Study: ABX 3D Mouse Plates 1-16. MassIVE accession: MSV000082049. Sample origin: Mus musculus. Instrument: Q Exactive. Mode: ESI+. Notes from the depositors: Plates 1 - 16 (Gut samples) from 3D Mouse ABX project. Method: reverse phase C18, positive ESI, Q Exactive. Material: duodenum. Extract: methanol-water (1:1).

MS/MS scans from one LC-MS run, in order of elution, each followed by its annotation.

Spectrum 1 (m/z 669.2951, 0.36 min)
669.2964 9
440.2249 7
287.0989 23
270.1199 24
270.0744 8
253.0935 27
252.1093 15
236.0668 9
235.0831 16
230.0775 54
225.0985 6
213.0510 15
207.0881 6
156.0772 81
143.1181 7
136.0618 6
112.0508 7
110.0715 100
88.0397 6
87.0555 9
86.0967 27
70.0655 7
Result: Likely formula C26H40N10O11 ([M+H]+, ion C26H41N10O11+). Likely class: Polypeptides. Estimated probability 0.98.
Peak assignments: 70.0655: C4H8N+; 86.0967: C5H12N+; 87.0555: C3H7N2O+; 88.0397: C3H6NO2+; 110.0715: C5H8N3+; 112.0508: C4H6N3O+; 136.0618: C5H6N5+; 143.1181: C7H15N2O+; 156.0772: C6H10N3O2+; 207.0881: C9H11N4O2+; 213.0510: C8H9N2O5+; 225.0985: C9H13N4O3+; 230.0775: C8H12N3O5+; 235.0831: C10H11N4O3+; 236.0668: C10H10N3O4+; 253.0935: C10H13N4O4+; 270.0744: C11H8N7O2+; 669.2964: precursor

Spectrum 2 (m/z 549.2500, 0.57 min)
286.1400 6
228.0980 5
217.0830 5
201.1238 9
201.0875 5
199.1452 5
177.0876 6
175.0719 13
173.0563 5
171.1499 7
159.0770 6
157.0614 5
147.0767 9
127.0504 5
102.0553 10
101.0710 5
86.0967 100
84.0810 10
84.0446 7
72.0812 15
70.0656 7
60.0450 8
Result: Likely formula C21H36N6O11 ([M+H]+, ion C21H37N6O11+). Estimated probability 0.94.
Peak assignments: 60.0450: C2H6NO+; 70.0656: C4H8N+; 72.0812: C4H10N+; 84.0446: C4H6NO+; 84.0810: C5H10N+; 86.0967: C5H12N+; 101.0710: C4H9N2O+; 102.0553: C4H8NO2+; 127.0504: C5H7N2O2+; 147.0767: C5H11N2O3+; 157.0614: C6H9N2O3+; 159.0770: C6H11N2O3+; 171.1499: C9H19N2O+; 173.0563: C6H9N2O4+; 175.0719: C6H11N2O4+; 177.0876: C6H13N2O4+; 199.1452: C10H19N2O2+; 201.0875: C8H13N2O4+; 201.1238: C9H17N2O3+; 228.0980: C9H14N3O4+; 286.1400: C12H20N3O5+

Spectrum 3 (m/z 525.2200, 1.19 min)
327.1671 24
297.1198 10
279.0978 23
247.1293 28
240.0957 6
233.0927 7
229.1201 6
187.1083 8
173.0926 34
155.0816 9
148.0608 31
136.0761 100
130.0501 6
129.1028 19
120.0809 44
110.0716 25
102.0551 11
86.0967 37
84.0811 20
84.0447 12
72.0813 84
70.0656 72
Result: Likely formula C23H32N4O10 ([M+H]+, ion C23H33N4O10+). Estimated probability 0.92.
Peak assignments: 70.0656: C4H8N+; 72.0813: C4H10N+; 84.0447: C4H6NO+; 84.0811: C5H10N+; 86.0967: C5H12N+; 102.0551: C4H8NO2+; 110.0716: C5H8N3+; 120.0809: C8H10N+; 130.0501: C5H8NO3+; 136.0761: C8H10NO+; 148.0608: C5H10NO4+; 155.0816: C7H11N2O2+; 173.0926: C7H13N2O3+; 187.1083: C8H15N2O3+; 233.0927: C12H13N2O3+; 247.1293: C10H19N2O5+; 279.0978: C13H15N2O5+; 327.1671: C14H23N4O5+
Structure candidates for C23H32N4O10 [M+H]+, most likely first: CC(C)C(NC(=O)C(CC(=O)O)NC(=O)C(N)Cc1ccc(O)cc1)C(=O)NC(CCC(=O)O)C(=O)O (in silico) (17%); other (83%)

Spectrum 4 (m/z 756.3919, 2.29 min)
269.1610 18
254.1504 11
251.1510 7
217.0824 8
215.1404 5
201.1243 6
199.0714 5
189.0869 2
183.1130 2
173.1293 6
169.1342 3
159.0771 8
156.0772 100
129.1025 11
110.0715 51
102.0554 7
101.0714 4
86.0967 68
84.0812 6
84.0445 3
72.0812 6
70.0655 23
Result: Composition C32H54N9O12+; not identified further. Estimated probability 0.94.
Peak assignments: 70.0655: C4H8N+; 72.0812: C4H10N+; 84.0812: C5H10N+; 86.0967: C5H12N+; 101.0714: C4H9N2O+; 102.0554: C4H8NO2+; 110.0715: C5H8N3+; 156.0772: C6H10N3O2+; 159.0771: C6H11N2O3+; 173.1293: C8H17N2O2+; 199.0714: C8H11N2O4+; 201.1243: C9H17N2O3+; 215.1404: C10H19N2O3+; 217.0824: C8H13N2O5+; 251.1510: C12H19N4O2+; 254.1504: C12H20N3O3+

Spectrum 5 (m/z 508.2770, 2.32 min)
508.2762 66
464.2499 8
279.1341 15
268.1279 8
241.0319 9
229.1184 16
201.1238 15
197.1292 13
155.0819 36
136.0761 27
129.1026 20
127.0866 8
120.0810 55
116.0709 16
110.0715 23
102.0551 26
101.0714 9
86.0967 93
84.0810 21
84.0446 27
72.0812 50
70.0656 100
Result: Composition C24H38N5O7+; not identified further. This ion alone may not settle the call. Estimated probability 0.96.
Peak assignments: 70.0656: C4H8N+; 72.0812: C4H10N+; 84.0446: C4H6NO+; 84.0810: C5H10N+; 86.0967: C5H12N+; 101.0714: C4H9N2O+; 102.0551: C4H8NO2+; 110.0715: C5H8N3+; 116.0709: C5H10NO2+; 120.0810: C8H10N+; 127.0866: C6H11N2O+; 136.0761: C8H10NO+; 155.0819: C7H11N2O2+; 197.1292: C10H17N2O2+; 201.1238: C9H17N2O3+; 229.1184: C10H17N2O4+; 279.1341: C14H19N2O4+; 464.2499: C22H34N5O6+ (loss of C2H4O); 508.2762: precursor

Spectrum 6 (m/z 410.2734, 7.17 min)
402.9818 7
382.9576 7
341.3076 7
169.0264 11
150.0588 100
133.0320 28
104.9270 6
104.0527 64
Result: Likely formula C23H39NO3S ([M+H]+, ion C23H40NO3S+). Estimated probability 0.96.
Peak assignments: 104.0527: C4H10NS+; 133.0320: C5H9O2S+; 150.0588: C5H12NO2S+
